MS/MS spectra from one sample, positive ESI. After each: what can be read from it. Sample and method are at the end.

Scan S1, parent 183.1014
Dominant at m/z 81.0704 [C6H9+], 95.0497 [C6H7O+ (C4H8O2 lost)], 95.0859 [C7H11+ (C3H4O3 lost)], 105.0339 [C7H5O+ (C3H10O2 lost)], 109.1016 [C8H13+ (C2H2O3 lost)], 123.0442 [C7H7O2+ (C3H8O lost)], 123.0806 [C8H11O+ (C2H4O2 lost)], 125.0599 [C7H9O2+ (C3H6O lost)], 153.0548 [C8H9O3+ (C2H6 lost)], 165.0913 [C10H13O2+ (H2O lost)].
Call: Ion C10H15O3+, likely [M+H]+ of C10H14O3; structure open. (p = 0.84). Elutes at 10 s.

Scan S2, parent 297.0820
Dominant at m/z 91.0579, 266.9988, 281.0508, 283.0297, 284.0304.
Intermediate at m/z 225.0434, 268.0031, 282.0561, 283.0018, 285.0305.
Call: Unassigned. Elutes at 14 s.

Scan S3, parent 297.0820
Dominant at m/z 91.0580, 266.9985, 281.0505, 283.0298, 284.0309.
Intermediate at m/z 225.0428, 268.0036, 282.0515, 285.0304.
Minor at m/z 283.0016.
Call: Unassigned. Elutes at 25 s.

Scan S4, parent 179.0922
Dominant at m/z 95.0609 [C5H7N2+ (C3H4N2O lost)], 105.0338, 137.0822 [C6H9N4+ (C2H2O lost)].
Intermediate at m/z 91.0557, 95.0507, 119.0508, 135.0804, 137.0615, 147.0441, 179.0942 [precursor].
Call: The ion is C8H11N4O+. This ion alone may not settle the call. (p = 0.91). Elutes at 25 s.

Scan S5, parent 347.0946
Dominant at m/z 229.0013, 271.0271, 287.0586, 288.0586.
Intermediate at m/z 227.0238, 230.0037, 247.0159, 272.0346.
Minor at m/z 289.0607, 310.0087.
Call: Not annotated. Elutes at 28 s.

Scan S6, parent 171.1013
Dominant at m/z 81.0705 [C6H9+ (C3H6O3 lost)], 95.0496 [C6H7O+ (C3H8O2 lost)], 97.0652 [C6H9O+ (C3H6O2 lost)], 109.0651 [C7H9O+ (C2H6O2 lost)], 111.0444 [C6H7O2+ (C3H8O lost)], 111.0807 [C7H11O+ (C2H4O2 lost)], 125.0599 [C7H9O2+ (C2H6O lost)], 139.0391, 148.9770, 153.0910 [C9H13O2+ (H2O lost)].
Call: The ion is C9H15O3+. (p = 1.00). Elutes at 37 s.

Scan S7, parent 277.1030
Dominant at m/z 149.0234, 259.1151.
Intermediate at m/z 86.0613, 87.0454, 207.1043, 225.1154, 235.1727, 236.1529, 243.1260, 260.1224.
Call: No annotation. Elutes at 56 s.

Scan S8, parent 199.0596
Dominant at m/z 95.0496 [C6H7O+], 123.0443 [C7H7O2+ (C2H4O3 lost)], 140.0468 [C7H8O3+•], 155.0702 [C8H11O3+ (CO2 lost)].
Intermediate at m/z 99.0445, 135.0805, 139.0754, 163.0753, 164.0725, 171.0854.
Call: Level 3: C9H10O5 | [M+H]+ | Syringic acid or isomer | COc1cc(C(=O)O)cc(OC)c1O. Elutes at 56 s.

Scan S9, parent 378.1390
Dominant at m/z 140.0467 [C7H8O3+•], 155.0702 [C8H11O3+], 199.0601 [C9H11O5+].
Intermediate at m/z 85.0290 [C4H5O2+], 95.0495 [C6H7O+], 123.0442 [C7H7O2+], 156.0740, 180.0866 [C6H14NO5+], 181.0495 [C9H9O4+], 200.0633.
Call: Glucosyringic acid, COc1cc(C(=O)O)cc(OC)c1OC1OC(CO)C(O)C(O)C1O or a close isomer (C15H20O10, [M+NH4]+). (p = 0.94). Elutes at 57 s.
Ranked candidates for C15H20O10 [M+NH4]+: Glucosyringic acid, COc1cc(C(=O)O)cc(OC)c1OC1OC(CO)C(O)C(O)C1O, p=40%; Benzoic acid + 1O, 2MeO, O-Hex, COc1cc(C(=O)OC2OC(CO)C(O)C(O)C2O)cc(OC)c1O, p=12%; not listed, p=48%

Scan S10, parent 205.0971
Dominant at m/z 146.0599 [C9H8NO+ (C2H5NO lost)], 188.0704 [C11H10NO2+ (NH3 lost)].
Intermediate at m/z 118.0652 [C8H8N+ (C3H5NO2 lost)], 144.0807 [C10H10N+ (CH3NO2 lost)], 147.0634, 159.0915 [C10H11N2+ (CH2O2 lost)], 189.0738.
Minor at m/z 132.0808 [C9H10N+ (C2H3NO2 lost)], 170.0599 [C11H8NO+ (H2O + NH3 lost)].
Call: Tryptophan, C11H12N2O2, [M+H]+, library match (level 2). SMILES NC(Cc1c[nH]c2ccccc12)C(=O)O The isomer O=C(O)CNCc1c[nH]c2ccccc12 fits about as well. Elutes at 62 s.

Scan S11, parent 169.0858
Dominant at m/z 81.0705 [C6H9+ (C3H4O3 lost)], 95.0860 [C7H11+ (C2H2O3 lost)], 105.0702 [C8H9+ (CH2O2 + H2O lost)], 109.0651 [C7H9O+ (C2H4O2 lost)], 123.0806 [C8H11O+ (CH2O2 lost)], 125.0599 [C7H9O2+ (C2H4O lost)], 133.0649 [C9H9O+ (2 H2O lost)], 141.0547 [C7H9O3+ (C2H4 lost)], 151.0753 [C9H11O2+ (H2O lost)], 169.0858 [precursor].
Call: The ion is C9H13O3+. (p = 1.00). Elutes at 72 s.

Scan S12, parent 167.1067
Dominant at m/z 81.0705 [C6H9+ (C4H6O2 lost)], 85.0653 [C5H9O+ (C5H6O lost)], 107.0859 [C8H11+ (C2H4O2 lost)], 109.0651 [C7H9O+ (C3H6O lost)], 121.1014 [C9H13+ (CH2O2 lost)], 123.0806 [C8H11O+ (C2H4O lost)], 125.0962 [C8H13O+ (C2H2O lost)], 141.0546, 149.0961 [C10H13O+ (H2O lost)], 167.1066 [precursor].
Call: The ion is C10H15O2+. (p = 1.00). Elutes at 88 s.

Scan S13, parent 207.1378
Dominant at m/z 107.0859 [C8H11+], 109.0651 [C7H9O+ (C6H10O lost)], 121.0651 [C8H9O+ (C5H10O lost)], 123.0804 [C8H11O+ (C5H8O lost)], 149.0598 [C9H9O2+ (C4H10 lost)], 149.0961 [C10H13O+ (C3H6O lost)], 151.0754 [C9H11O2+ (C4H8 lost)], 207.1379 [precursor].
Intermediate at m/z 95.0497 [C6H7O+], 165.1274 [C11H17O+ (C2H2O lost)].
Call: The ion is C13H19O2+. (p = 1.00). Elutes at 91 s.

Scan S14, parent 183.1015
Dominant at m/z 93.0703 [C7H9+ (C3H6O3 lost)], 95.0859 [C7H11+ (C3H4O3 lost)], 97.0652 [C6H9O+ (C4H6O2 lost)], 99.0444 [C5H7O2+ (C5H8O lost)], 123.0806 [C8H11O+ (C2H4O2 lost)], 125.0598 [C7H9O2+ (C3H6O lost)], 137.0960 [C9H13O+ (CH2O2 lost)], 155.1065 [C9H15O2+ (CO lost)], 165.0909 [C10H13O2+ (H2O lost)], 183.1015 [precursor].
Call: The ion is C10H15O3+. (p = 1.00). Elutes at 93 s.

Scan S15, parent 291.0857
Dominant at m/z 123.0442 [C7H7O2+], 139.0390 [C7H7O3+].
Intermediate at m/z 140.0423, 147.0440 [C9H7O2+], 165.0546 [C9H9O3+], 207.0651 [C11H11O4+ (C4H4O2 lost)], 291.0861 [precursor].
Minor at m/z 124.0475, 161.0595 [C10H9O2+], 179.0704 [C10H11O3+].
Call: Neutral formula C15H14O6 ([M+H]+); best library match epicatechin, SMILES c1(O)cc(C2Oc3cc(O)cc(O)c3CC2O)ccc1O. Could also be 3`,4,4`,5,7-Pentahydroxyflavan (Oc1cc(O)c2c(c1)OC(c1ccc(O)c(O)c1)CC2O). Elutes at 93 s.

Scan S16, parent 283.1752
Dominant at m/z 89.0603 [C4H9O2+ (piece *CCOCCO)], 133.0860.
Intermediate at m/z 177.1121 [C8H17O4+ (piece *CCOCCOCCOCCO)], 283.1760 [precursor].
Minor at m/z 87.0445 [C4H7O2+], 90.0635, 134.0893, 195.1228 [C8H19O5+ (piece *OCCOCCOCCOCCO)], 239.1486 [C10H23O6+ (C2H4O lost)].
Call: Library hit: Hexaethylene glycol; C12H26O7; [M+H]+; OCCOCCOCCOCCOCCOCCO. Elutes at 94 s.

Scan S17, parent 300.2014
Dominant at m/z 89.0602 [C4H9O2+ (piece *CCOCCO)], 133.0860, 283.1749 [C12H27O7+ (NH3 lost)].
Intermediate at m/z 90.0635, 134.0893, 177.1121, 284.1783.
Minor at m/z 178.1154, 195.1227, 239.1488.
Call: C12H26O7, seen as [M+NH4]+; assigned to Hexaethylene glycol, OCCOCCOCCOCCOCCOCCO. Class: Organooxygen compounds. (p = 0.94). Elutes at 94 s.
Ranked candidates for C12H26O7 [M+NH4]+: Hexaethylene glycol, OCCOCCOCCOCCOCCOCCO, p=94%; not listed, p=6%

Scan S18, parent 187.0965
Dominant at m/z 95.0860 [C7H11+ (C2H4O4 lost)], 115.0393 [C5H7O3+ (C4H8O lost)], 123.0807 [C8H11O+ (CH2O2 + H2O lost)], 151.0754 [C9H11O2+ (2 H2O lost)].
Intermediate at m/z 79.0548 [C6H7+], 81.0705 [C6H9+], 105.0703 [C8H9+ (CH6O4 lost)], 124.0840, 141.0910 [C8H13O2+ (CH2O2 lost)], 169.0859 [C9H13O3+ (H2O lost)].
Call: The ion is C9H15O4+. (p = 1.00). Elutes at 95 s.

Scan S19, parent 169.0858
Dominant at m/z 81.0705 [C6H9+ (C3H4O3 lost)], 95.0860 [C7H11+ (C2H2O3 lost)], 109.0651 [C7H9O+ (C2H4O2 lost)], 123.0806 [C8H11O+ (CH2O2 lost)], 141.0546 [C7H9O3+ (C2H4 lost)], 151.0753 [C9H11O2+ (H2O lost)], 169.0858 [precursor].
Intermediate at m/z 79.0548 [C6H7+ (C3H6O3 lost)], 109.0287 [C6H5O2+ (C3H8O lost)], 125.0598 [C7H9O2+ (C2H4O lost)].
Call: The ion is C9H13O3+. (p = 1.00). Elutes at 95 s.

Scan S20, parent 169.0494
Dominant at m/z 109.0288 [C6H5O2+ (C2H4O2 lost)], 109.0651, 111.0444 [C6H7O2+ (C2H2O2 lost)], 123.0807, 141.0547 [C7H9O3+ (CO lost)], 151.0754, 169.0495 [precursor].
Intermediate at m/z 81.0705 [C6H9+ (C2O4 lost)], 95.0860, 126.0313 [C6H6O3+•].
Call: The ion is C8H9O4+. (p = 1.00). Elutes at 99 s.

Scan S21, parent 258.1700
Dominant at m/z 102.0918, 123.1170 [C9H15+].
Intermediate at m/z 81.0704 [C6H9+], 95.0496 [C6H7O+], 99.0445 [C5H7O2+], 139.0753 [C8H11O2+], 167.0725, 198.1489 [C11H20NO2+ (C2H4O2 lost)], 202.1437 [C10H20NO3+ (C3H4O lost)], 241.1069.
Call: The ion is C13H24NO4+. (p = 0.98). Elutes at 100 s.

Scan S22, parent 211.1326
Dominant at m/z 95.0496 [C6H7O+], 99.0445 [C5H7O2+], 109.0651 [C7H9O+], 135.0805 [C9H11O+ (C3H8O2 lost)], 153.0909 [C9H13O2+ (C3H6O lost)], 167.0702 [C9H11O3+ (C3H8 lost)], 169.1222 [C10H17O2+ (C2H2O lost)].
Intermediate at m/z 93.0704 [C7H9+], 151.1118 [C10H15O+ (C2H4O2 lost)], 155.0702 [C8H11O3+ (C4H8 lost)].
Call: The ion is C12H19O3+. (p = 1.00). Elutes at 105 s.

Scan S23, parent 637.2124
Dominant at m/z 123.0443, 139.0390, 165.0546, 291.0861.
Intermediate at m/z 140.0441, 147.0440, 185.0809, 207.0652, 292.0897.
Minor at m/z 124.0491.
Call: Unassigned. Elutes at 108 s.

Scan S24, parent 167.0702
Dominant at m/z 109.0651 [C7H9O+ (C2H2O2 lost)], 111.0444 [C6H7O2+ (C3H4O lost)], 141.0546 [C7H9O3+ (C2H2 lost)], 167.0703 [precursor].
Intermediate at m/z 107.0859, 109.0287 [C6H5O2+ (C3H6O lost)], 123.0443 [C7H7O2+ (C2H4O lost)], 123.0806 [C8H11O+ (CO2 lost)], 125.0600 [C7H9O2+ (C2H2O lost)], 149.0961.
Call: The ion is C9H11O3+. (p = 1.00). Elutes at 109 s.

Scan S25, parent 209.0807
Dominant at m/z 99.0445 [C5H7O2+], 178.0624 [C10H10O3+•], 179.0338 [C9H7O4+ (C2H6 lost)], 194.0573 [C10H10O4+•], 209.0806 [precursor].
Intermediate at m/z 95.0496 [C6H7O+], 109.0651 [C7H9O+], 166.0624 [C9H10O3+•], 181.0858 [C10H13O3+ (CO lost)], 195.0606.
Call: The ion is C11H13O4+. (p = 0.99). Elutes at 110 s.

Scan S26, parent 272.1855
Dominant at m/z 123.1170 [C9H15+], 272.1855 [precursor].
Intermediate at m/z 81.0705 [C6H9+], 84.0814 [C5H10N+], 115.0392 [C5H7O3+], 140.1434 [C9H18N+].
Minor at m/z 124.1203, 133.0496 [C5H9O4+], 212.1642 [C12H22NO2+ (C2H4O2 lost)], 228.1594 [C12H22NO3+ (C2H4O lost)].
Call: Ion C14H26NO4+, likely [M+H]+ of C14H25NO4; structure open. (p = 0.96). Elutes at 114 s.
Ranked candidates for C14H25NO4 [M+H]+: CC1(C)CC(OC(=O)CCCC(=O)O)CC(C)(C)N1, p=39%; COC(=O)CCC(=O)OC1CC(C)(C)NC(C)(C)C1, p=24%; CC(CC(=O)OC1CC(C)(C)NC(C)(C)C1)C(=O)O, p=5%; not listed, p=32%

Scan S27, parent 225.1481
Dominant at m/z 85.0289 [C4H5O2+], 123.1170 [C9H15+], 167.0701 [C9H11O3+ (C4H10 lost)], 207.1378 [C13H19O2+ (H2O lost)].
Intermediate at m/z 81.0704 [C6H9+], 86.0969, 109.1015 [C8H13+], 121.1013 [C9H13+], 123.0807 [C8H11O+], 149.0960 [C10H13O+ (C3H8O2 lost)].
Call: Level 4: C13H21O3+. Elutes at 115 s.

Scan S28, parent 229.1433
Dominant at m/z 95.0496 [C6H7O+], 99.0445 [C5H7O2+], 109.0651 [C7H9O+], 153.0909 [C9H13O2+ (C3H8O2 lost)], 169.1222 [C10H17O2+ (C2H4O2 lost)].
Intermediate at m/z 100.0477, 133.1012, 135.0804 [C9H11O+ (C3H10O3 lost)], 151.1117 [C10H15O+ (C2H6O3 lost)], 211.1326 [C12H19O3+ (H2O lost)].
Call: Ion C12H21O4+, likely [M+H]+ of C12H20O4; structure open. (p = 0.96). Elutes at 116 s.

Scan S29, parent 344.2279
Dominant at m/z 89.0602 [C4H9O2+ (piece *CCOCCO)], 133.0860, 327.2010 [C14H31O8+ (NH3 lost)].
Intermediate at m/z 87.0446 [C4H7O2+], 107.0494 [C7H7O+], 123.0443 [C7H7O2+], 134.0894, 177.1122 [C8H17O4+ (piece *CCOCCOCCOCCO)], 187.1078, 328.2053.
Call: C14H30O8, seen as [M+NH4]+; assigned to heptaethylene glycol, OCCOCCOCCOCCOCCOCCOCCO. Class: Organooxygen compounds. (p = 0.92). Elutes at 117 s.
Ranked candidates for C14H30O8 [M+NH4]+: heptaethylene glycol, OCCOCCOCCOCCOCCOCCOCCO, p=92%; not listed, p=8%

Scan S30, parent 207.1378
Dominant at m/z 95.0860 [C7H11+], 119.0857 [C9H11+ (C4H8O2 lost)], 123.0806 [C8H11O+ (C5H8O lost)], 149.0961 [C10H13O+ (C3H6O lost)], 189.1273 [C13H17O+ (H2O lost)], 207.1378 [precursor].
Intermediate at m/z 107.0858 [C8H11+], 121.1014 [C9H13+ (C4H6O2 lost)], 161.1324 [C12H17+ (CH2O2 lost)], 165.1273 [C11H17O+ (C2H2O lost)].
Call: The ion is C13H19O2+. (p = 1.00). Elutes at 121 s.

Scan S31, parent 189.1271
Dominant at m/z 119.0858 [C9H11+ (C4H6O lost)], 171.1166 [C13H15+ (H2O lost)], 189.1273 [precursor].
Intermediate at m/z 131.0857 [C10H11+ (C3H6O lost)], 145.1012 [C11H13+ (C2H4O lost)], 147.0804 [C10H11O+ (C3H6 lost)], 147.1168 [C11H15+ (C2H2O lost)], 161.1326 [C12H17+ (CO lost)], 167.9794, 174.1041 [C12H14O+•].
Call: The ion is C13H17O+. (p = 1.00). Elutes at 121 s.
Ranked candidates: CC1=CCC2(O1)C(C)=CC(=O)CC2(C)C as [M+H-H2O]+, p=16%; 8-methyl-9-methylidenetricyclo[3.3.3.01,5]undec-7-en-2-one, C=C1CCC23CC=C(C)C12C(=O)CC3 as [M+H]+, p=5%; 2,2,4-trimethyl-3-[(E)-3-oxobut-1-enyl]cyclohex-3-en-1-one, CC(=O)C=CC1=C(C)CCC(=O)C1(C)C as [M+H-H2O]+, p=4%; not listed, p=75%

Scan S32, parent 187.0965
Dominant at m/z 81.0704 [C6H9+], 95.0859 [C7H11+ (C2H4O4 lost)], 123.0805 [C8H11O+ (CH2O2 + H2O lost)], 151.0752 [C9H11O2+ (2 H2O lost)].
Intermediate at m/z 79.0548 [C6H7+], 105.0702 [C8H9+ (CH6O4 lost)], 124.0838, 141.0909 [C8H13O2+ (CH2O2 lost)], 169.0858 [C9H13O3+ (H2O lost)], 187.0964 [precursor].
Call: The ion is C9H15O4+. (p = 1.00). Elutes at 126 s.

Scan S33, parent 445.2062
Dominant at m/z 193.0859 [C11H13O3+], 247.1326 [C15H19O3+], 265.1432 [C15H21O4+], 266.1465.
Intermediate at m/z 111.0443 [C6H7O2+], 159.1167 [C12H15+], 175.0753 [C11H11O2+], 187.1116 [C13H15O+], 199.1116 [C14H15O+], 217.1222 [C14H17O2+].
Call: [M+H]+ of C21H32O10; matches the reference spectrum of OC1C(O)C(CO)OC(OC2CC3(C)COC(C)(C2)C3(O)C=CC(C)=CC(=O)O)C1O. No standard was run, so an isomer is possible. Elutes at 129 s.

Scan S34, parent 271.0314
Dominant at m/z 108.0447 [C6H6NO+], 156.0113 [C6H6NO2S+ (piece *S(=O)(=O)c1ccc(N)cc1)].
Intermediate at m/z 92.0499 [C6H6N+ (piece *c1ccc(N)cc1)], 157.0149, 271.0316 [precursor].
Minor at m/z 102.0917, 109.0481, 110.0603, 116.0279 [C3H6N3S+], 158.0065.
Call: Level 2: sulfamethizole | C9H10N4O2S2 | [M+H]+ | Cc1nnc(NS(=O)(=O)c2ccc(N)cc2)s1. Elutes at 131 s.

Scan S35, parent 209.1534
Dominant at m/z 93.0703 [C7H9+], 99.0444 [C5H7O2+], 99.0808 [C6H11O+], 109.0651 [C7H9O+], 109.1015 [C8H13+], 127.0754 [C7H11O2+ (C6H10 lost)], 133.1012, 151.1117 [C10H15O+ (C3H6O lost)], 153.0909 [C9H13O2+ (C4H8 lost)], 209.1534 [precursor].
Call: The ion is C13H21O2+. (p = 1.00). Elutes at 132 s.

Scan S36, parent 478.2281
Dominant at m/z 85.0290 [C4H5O2+], 87.0446 [C4H7O2+], 97.0288 [C5H5O2+], 107.0495 [C7H7O+], 115.0392 [C5H7O3+], 133.0496 [C5H9O4+], 149.0597 [C9H9O2+], 149.0960 [C10H13O+].
Intermediate at m/z 150.0760 [C5H12NO4+], 173.0960 [C12H13O+].
Call: [M+NH4]+ of C21H32O11; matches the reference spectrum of OC1C(COC2OCC(O)(CO)C2O)OC(OC(C)CCc2ccc(O)cc2)C(O)C1O. Isomers are not excluded. Elutes at 133 s.

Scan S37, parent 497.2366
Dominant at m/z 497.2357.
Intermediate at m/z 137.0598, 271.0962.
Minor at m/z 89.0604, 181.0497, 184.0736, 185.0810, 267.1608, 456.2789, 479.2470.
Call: No confident match or formula. Elutes at 136 s.

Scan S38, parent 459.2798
Dominant at m/z 89.0602 [C4H9O2+ (piece *CCOCCO)], 133.0860.
Intermediate at m/z 87.0446 [C4H7O2+], 90.0635, 177.1121 [C8H17O4+ (piece *CCOCCOCCOCCO)], 216.1230.
Minor at m/z 131.0704, 134.0893.
Call: C20H42O11, seen as [M+H]+; assigned to decaethylene glycol, OCCOCCOCCOCCOCCOCCOCCOCCOCCOCCO. Class: Organooxygen compounds. (p = 0.90). Elutes at 136 s.
Ranked candidates for C20H42O11 [M+H]+: decaethylene glycol, OCCOCCOCCOCCOCCOCCOCCOCCOCCOCCO, p=90%; not listed, p=10%

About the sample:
Source given for the study: environmental samples
Instrument: Q-Exactive
Preparation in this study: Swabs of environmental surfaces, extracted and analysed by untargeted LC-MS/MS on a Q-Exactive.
Setting: human habitat
Material: environmental swab
Dataset: MS Human Habitat Group 2
Tags: Human habitat, metabolomics, meta-metabolomics
